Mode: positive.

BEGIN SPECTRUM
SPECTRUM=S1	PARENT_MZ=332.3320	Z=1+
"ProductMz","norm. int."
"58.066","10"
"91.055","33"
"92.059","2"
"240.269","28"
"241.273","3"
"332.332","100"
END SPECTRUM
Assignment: [M]+ of C23H42N: Benzyl-dimethyl-tetradecylammonium, CCCCCCCCCCCCCC[N+](C)(C)Cc1ccccc1, or an isomer much like it. It comes off at 704 s.
Possible structures for C23H42N [M]+ (probability): Benzyl-dimethyl-tetradecylammonium, CCCCCCCCCCCCCC[N+](C)(C)Cc1ccccc1: 97%; none of these: 3%
Peaks: 332.332 precursor; 240.269 C16H34N+; 91.055 C7H7+; 58.066 C3H8N+

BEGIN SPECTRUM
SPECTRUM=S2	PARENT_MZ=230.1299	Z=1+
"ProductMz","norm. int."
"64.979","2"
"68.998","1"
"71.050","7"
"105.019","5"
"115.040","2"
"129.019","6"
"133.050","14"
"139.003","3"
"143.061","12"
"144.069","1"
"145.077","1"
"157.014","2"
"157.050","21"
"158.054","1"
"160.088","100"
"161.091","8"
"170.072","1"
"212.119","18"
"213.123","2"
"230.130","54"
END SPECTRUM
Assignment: C13H16N3O+; most likely C13H15N3O as [M+H]+. No structure assigned. It comes off at 459 s.
Possible structures for C13H15N3O [M+H]+ (probability): CCCC(=O)NNc1ccc2ccccc2n1 (in silico): 9%; CC(C)C(=O)NNc1ccc2ccccc2n1 (in silico): 4%; none of these: 87%
Peaks: 230.130 precursor; 212.119 C13H14N3+; 160.088 C9H10N3+; 143.061 C9H7N2+; 71.050 C4H7O+

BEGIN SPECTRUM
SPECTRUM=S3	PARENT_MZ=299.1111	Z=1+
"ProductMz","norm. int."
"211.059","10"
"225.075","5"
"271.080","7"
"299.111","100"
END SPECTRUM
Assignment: C12H20O7, seen as [M+Na]+; assigned to Triethyl citrate, CCOC(=O)CC(O)(CC(=O)OCC)C(=O)OCC. It comes off at 46 s.
Possible structures for C12H20O7 [M+Na]+ (probability): Triethyl citrate, CCOC(=O)CC(O)(CC(=O)OCC)C(=O)OCC: 93%; none of these: 7%
Peaks: 299.111 precursor; 271.080 C10H16NaO7+; 225.075 C9H14NaO5+; 211.059 C8H12NaO5+

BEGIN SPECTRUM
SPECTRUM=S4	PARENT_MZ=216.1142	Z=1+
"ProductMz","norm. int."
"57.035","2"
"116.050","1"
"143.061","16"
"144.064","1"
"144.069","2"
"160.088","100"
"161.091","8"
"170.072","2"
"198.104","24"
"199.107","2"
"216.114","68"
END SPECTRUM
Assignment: C12H14N3O+; most likely C12H13N3O as [M+H]+. No structure assigned. Likely class: Quinolines and derivatives. It comes off at 428 s.
Possible structures for C12H13N3O [M+H]+ (probability): CCC(=O)NNc1ccc2ccccc2n1 (in silico): 19%; none of these: 81%
Peaks: 216.114 precursor; 198.104 C12H12N3+; 160.088 C9H10N3+; 143.061 C9H7N2+

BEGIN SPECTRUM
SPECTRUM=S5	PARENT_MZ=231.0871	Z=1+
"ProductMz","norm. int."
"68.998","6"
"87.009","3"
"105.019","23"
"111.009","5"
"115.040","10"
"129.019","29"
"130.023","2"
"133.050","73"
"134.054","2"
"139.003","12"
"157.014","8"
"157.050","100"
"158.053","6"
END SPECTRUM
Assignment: C10H15O6+; most likely C10H14O6 as [M+H]+. No structure assigned. It comes off at 2 s.
Possible structures (probability): 5-ethoxy-3-ethoxycarbonyl-3-hydroxy-5-oxopentanoic acid, CCOC(=O)CC(O)(CC(=O)O)C(=O)OCC as [M+H-H2O]+: 7%; CCOC(=O)CC(=O)CC(=O)C(=O)OCC as [M+H]+ (in silico): 6%; CCOC(=O)CC(O)(CC(=O)OCC)C(=O)O as [M+H-H2O]+: 5%; none of these: 82%
Peaks: 157.014 C6H5O5+; 115.040 C5H7O3+; 111.009 C5H3O3+; 105.019 C3H5O4+; 68.998 C3HO2+

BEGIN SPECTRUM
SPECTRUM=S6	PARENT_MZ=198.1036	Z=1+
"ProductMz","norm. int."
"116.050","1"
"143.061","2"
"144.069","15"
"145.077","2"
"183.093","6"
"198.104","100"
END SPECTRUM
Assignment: C12H12N3+; most likely C12H11N3 as [M+H]+. No structure assigned. It comes off at 469 s.
Peaks: 198.104 precursor; 145.077 C9H9N2+; 144.069 C9H8N2+•; 143.061 C9H7N2+; 116.050 C8H6N+

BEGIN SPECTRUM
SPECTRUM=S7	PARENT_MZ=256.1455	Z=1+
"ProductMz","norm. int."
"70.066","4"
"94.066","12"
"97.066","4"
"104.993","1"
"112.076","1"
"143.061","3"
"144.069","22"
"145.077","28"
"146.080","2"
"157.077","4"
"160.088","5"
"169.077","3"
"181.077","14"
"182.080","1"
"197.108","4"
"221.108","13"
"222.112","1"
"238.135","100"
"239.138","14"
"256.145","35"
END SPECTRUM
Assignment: C15H18N3O+; most likely C15H17N3O as [M+H]+. No structure assigned. It comes off at 459 s.
Possible structures for C15H17N3O [M+H]+ (probability): CC(=O)CCC(C)=NNc1ccc2ccccc2n1 (in silico): 16%; none of these: 84%
Peaks: 256.145 precursor; 238.135 C15H16N3+; 221.108 C15H13N2+; 181.077 C12H9N2+; 160.088 C9H10N3+; 157.077 C10H9N2+; 145.077 C9H9N2+; 144.069 C9H8N2+•; 97.066 C6H9O+; 94.066 C6H8N+

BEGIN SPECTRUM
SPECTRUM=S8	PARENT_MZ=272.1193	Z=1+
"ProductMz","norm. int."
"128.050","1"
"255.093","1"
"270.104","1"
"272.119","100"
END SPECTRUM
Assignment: The ion is C18H14N3+. It comes off at 646 s.
Peaks: 272.119 precursor; 255.093 C18H11N2+; 128.050 C9H6N+

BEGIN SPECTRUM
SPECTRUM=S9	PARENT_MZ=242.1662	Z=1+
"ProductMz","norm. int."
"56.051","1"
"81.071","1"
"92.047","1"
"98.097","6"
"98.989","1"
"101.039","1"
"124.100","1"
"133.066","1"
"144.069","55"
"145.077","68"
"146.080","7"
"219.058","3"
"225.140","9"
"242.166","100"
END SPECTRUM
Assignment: C15H20N3+; most likely C15H19N3 as [M+H]+. No structure assigned. It comes off at 613 s.
Peaks: 242.166 precursor; 225.140 C15H17N2+; 145.077 C9H9N2+; 144.069 C9H8N2+•; 98.097 C6H12N+

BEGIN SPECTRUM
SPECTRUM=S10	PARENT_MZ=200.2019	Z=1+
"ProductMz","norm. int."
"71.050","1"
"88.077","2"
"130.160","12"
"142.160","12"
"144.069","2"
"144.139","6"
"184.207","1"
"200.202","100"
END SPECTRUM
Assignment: C12H26NO+; most likely C12H25NO as [M+H]+. No structure assigned. It comes off at 617 s.
Possible structures for C12H25NO [M+H]+ (probability): N,N-dibutylbutanamide, CCCCN(CCCC)C(=O)CCC: 17%; 4-(dibutylamino)butanal, CCCCN(CCCC)CCCC=O: 7%; none of these: 76%
Peaks: 200.202 precursor; 144.139 C8H18NO+; 142.160 C9H20N+; 130.160 C8H20N+; 88.077 C4H10NO+; 71.050 C4H7O+

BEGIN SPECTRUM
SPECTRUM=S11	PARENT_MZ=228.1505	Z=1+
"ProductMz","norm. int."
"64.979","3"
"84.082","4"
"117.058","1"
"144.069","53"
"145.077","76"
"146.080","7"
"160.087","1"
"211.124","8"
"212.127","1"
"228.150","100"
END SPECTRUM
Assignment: C14H18N3+; most likely C14H17N3 as [M+H]+. No structure assigned. It comes off at 562 s.
Peaks: 228.150 precursor; 211.124 C14H15N2+; 145.077 C9H9N2+; 144.069 C9H8N2+•; 84.082 C5H10N+

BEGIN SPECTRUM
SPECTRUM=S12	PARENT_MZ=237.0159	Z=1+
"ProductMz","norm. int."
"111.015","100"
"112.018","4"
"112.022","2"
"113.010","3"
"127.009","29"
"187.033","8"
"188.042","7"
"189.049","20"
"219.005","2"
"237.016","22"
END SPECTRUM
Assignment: C10H9N2OS2+; most likely C10H8N2OS2 as [M+H]+. No structure assigned. Likely class: Pyridines and derivatives. It comes off at 91 s.
Possible structures for C10H8N2OS2 [M+H]+ (probability): 2-pyridin-2-ylsulfinylsulfanylpyridine, [O-][S+](Sc1ccccn1)c1ccccn1: 43%; 1-oxido-2-(pyridin-2-yldisulfanyl)pyridin-1-ium, [O-][n+]1ccccc1SSc1ccccn1: 7%; 4-pyridin-4-ylsulfinylsulfanylpyridine, O=S(Sc1ccncc1)c1ccncc1: 4%; none of these: 46%
Peaks: 237.016 precursor; 189.049 C10H9N2S+; 187.033 C10H7N2S+; 127.009 C5H5NOS+•; 111.015 C5H5NS+•

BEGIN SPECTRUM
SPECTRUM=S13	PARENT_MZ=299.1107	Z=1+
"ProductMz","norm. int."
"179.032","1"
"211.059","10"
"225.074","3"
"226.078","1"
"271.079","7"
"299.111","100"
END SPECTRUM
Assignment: C12H20O7, seen as [M+Na]+; assigned to Triethyl citrate, CCOC(=O)CC(O)(CC(=O)OCC)C(=O)OCC. It comes off at 1 s.
Possible structures for C12H20O7 [M+Na]+ (probability): Triethyl citrate, CCOC(=O)CC(O)(CC(=O)OCC)C(=O)OCC: 93%; none of these: 7%
Peaks: 299.111 precursor; 271.079 C10H16NaO7+; 225.074 C9H14NaO5+; 211.059 C8H12NaO5+; 179.032 C7H8NaO4+

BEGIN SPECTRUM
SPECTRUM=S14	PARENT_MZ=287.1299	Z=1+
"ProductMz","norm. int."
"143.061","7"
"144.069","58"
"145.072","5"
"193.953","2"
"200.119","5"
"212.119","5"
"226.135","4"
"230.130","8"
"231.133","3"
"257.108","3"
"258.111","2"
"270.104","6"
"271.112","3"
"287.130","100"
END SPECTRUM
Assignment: Best ion formula, uncertain: C18H15N4+. It comes off at 525 s.
Peaks: 287.130 precursor; 270.104 C18H12N3+; 144.069 C9H8N2+•; 143.061 C9H7N2+

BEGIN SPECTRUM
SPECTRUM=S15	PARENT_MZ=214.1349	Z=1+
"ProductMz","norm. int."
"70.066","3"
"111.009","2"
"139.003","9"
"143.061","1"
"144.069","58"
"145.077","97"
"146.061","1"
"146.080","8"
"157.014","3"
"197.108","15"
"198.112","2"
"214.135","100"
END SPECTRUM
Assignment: C13H16N3+; most likely C13H15N3 as [M+H]+. No structure assigned. It comes off at 524 s.
Peaks: 214.135 precursor; 197.108 C13H13N2+; 145.077 C9H9N2+; 144.069 C9H8N2+•

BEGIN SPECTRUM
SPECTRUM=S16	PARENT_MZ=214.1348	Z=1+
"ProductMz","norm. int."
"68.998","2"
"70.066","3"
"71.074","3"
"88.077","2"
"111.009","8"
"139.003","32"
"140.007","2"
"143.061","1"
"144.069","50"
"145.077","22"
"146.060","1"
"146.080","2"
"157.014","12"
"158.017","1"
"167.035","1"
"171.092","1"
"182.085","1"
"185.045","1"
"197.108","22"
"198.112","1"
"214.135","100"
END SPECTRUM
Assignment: C13H16N3+; most likely C13H15N3 as [M+H]+. No structure assigned. It comes off at 481 s.
Peaks: 214.135 precursor; 197.108 C13H13N2+; 145.077 C9H9N2+; 144.069 C9H8N2+•; 70.066 C4H8N+

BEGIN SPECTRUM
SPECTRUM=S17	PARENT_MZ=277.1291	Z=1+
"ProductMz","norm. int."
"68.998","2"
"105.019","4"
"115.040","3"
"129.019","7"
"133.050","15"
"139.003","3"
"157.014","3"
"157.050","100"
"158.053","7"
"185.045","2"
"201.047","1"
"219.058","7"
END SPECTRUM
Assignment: C12H20O7, seen as [M+H]+. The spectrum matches Triethyl citrate, CCOC(=O)CC(O)(CC(=O)OCC)C(=O)OCC (MSI level 2). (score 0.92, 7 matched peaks). It comes off at 1 s.
Peaks: 115.040 C5H7O3+; 105.019 C3H5O4+; 68.998 C3HO2+

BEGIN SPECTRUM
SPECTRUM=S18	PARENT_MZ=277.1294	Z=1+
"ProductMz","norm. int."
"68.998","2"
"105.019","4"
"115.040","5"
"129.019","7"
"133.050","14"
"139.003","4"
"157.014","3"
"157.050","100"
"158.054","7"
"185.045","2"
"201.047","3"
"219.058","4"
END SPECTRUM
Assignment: C12H20O7, seen as [M+H]+. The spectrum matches Triethyl citrate, CCOC(=O)CC(O)(CC(=O)OCC)C(=O)OCC (MSI level 2). No standard was run, so an isomer is possible. Compound class: Organic acids and derivatives > Carboxylic acids and derivatives. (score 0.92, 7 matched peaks). It comes off at 23 s.
Peaks: 115.040 C5H7O3+; 105.019 C3H5O4+; 68.998 C3HO2+

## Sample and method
Organism: Homo sapiens
MS platform: Q Exactive
Material: cultured cells
Dataset: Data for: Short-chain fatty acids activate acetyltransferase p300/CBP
